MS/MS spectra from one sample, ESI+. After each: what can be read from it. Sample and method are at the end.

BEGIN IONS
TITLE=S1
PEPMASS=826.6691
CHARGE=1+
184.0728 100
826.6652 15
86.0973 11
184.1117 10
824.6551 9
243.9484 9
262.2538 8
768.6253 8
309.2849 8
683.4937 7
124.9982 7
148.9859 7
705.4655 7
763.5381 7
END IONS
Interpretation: Level 3: PC O-40:3 | C48H92NO7P | [M+H]+. Elutes at 8.8 min.
Assigned peaks: 86.0973 C5H12N+ | 184.1117 C13H14N+ | 262.2538 C18H32N+ | 768.6253 C45H87NO6P+ (loss of C3H6O) | 826.6652 precursor

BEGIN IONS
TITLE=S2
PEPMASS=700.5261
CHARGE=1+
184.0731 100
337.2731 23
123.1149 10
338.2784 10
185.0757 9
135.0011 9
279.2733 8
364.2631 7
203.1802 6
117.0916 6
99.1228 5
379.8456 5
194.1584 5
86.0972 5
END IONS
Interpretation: Best ion formula, uncertain: C39H75NO7P+. Likely class: Glycerophospholipids. (p = 0.74). Elutes at 9.2 min.
Assigned peaks: 86.0972 C5H12N+ | 117.0916 C6H13O2+ | 203.1802 C15H23+ | 337.2731 C21H37O3+

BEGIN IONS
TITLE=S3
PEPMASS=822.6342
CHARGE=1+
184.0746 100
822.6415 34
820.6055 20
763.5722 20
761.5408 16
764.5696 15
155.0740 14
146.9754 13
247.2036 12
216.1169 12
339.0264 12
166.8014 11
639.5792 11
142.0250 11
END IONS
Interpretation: ether phosphatidylcholine; PC O-40:5; C48H88NO7P; [M+H]+. Elutes at 9.6 min.
Assigned peaks: 142.0250 C6H6O4+• | 155.0740 C11H9N+• | 764.5696 C45H81O7P+• | 822.6415 precursor

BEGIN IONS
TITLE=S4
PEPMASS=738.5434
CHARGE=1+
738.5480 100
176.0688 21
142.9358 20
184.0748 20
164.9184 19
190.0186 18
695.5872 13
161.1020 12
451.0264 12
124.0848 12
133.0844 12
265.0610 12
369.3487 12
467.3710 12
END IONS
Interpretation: ether phosphatidylcholine; PC O-34:5; C42H76NO7P; [M+H]+. Elutes at 10.6 min.
Assigned peaks: 265.0610 C13H14O4P+ | 738.5480 precursor

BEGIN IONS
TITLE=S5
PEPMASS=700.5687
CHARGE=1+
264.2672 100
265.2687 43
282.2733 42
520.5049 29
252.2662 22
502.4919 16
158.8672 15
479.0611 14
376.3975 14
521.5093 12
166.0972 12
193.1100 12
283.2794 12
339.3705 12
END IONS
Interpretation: Head-group and chain ions give hexosylceramide: HexCer 18:1;O2/16:0, C40H77NO8, [M+H]+. Double-bond positions are not determined. Elutes at 10.8 min.
Assigned peaks: 193.1100 C11H15NO2+• | 264.2672 C18H34N+ | 520.5049 C34H66NO2+ (loss of C6H12O6)

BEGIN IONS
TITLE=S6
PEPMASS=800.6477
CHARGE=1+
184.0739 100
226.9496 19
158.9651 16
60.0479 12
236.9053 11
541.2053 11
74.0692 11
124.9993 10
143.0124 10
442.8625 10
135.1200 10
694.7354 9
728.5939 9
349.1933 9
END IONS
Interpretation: Lipid: PC O-38:2 (C46H90NO7P, [M+H]+). Elutes at 13.3 min.
Assigned peaks: 124.9993 C2H6O4P+ | 728.5939 C42H83NO6P+ (loss of C4H8O)

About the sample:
Organism: Homo sapiens
Mass spectrometer: maXis
Sample: method: C18 reversed-phase, positive ESI, maXis qTOF; material: sputum
Dataset: Cross Sectional CF Sputum Samples
Tags: cystic fibrosis, sputum
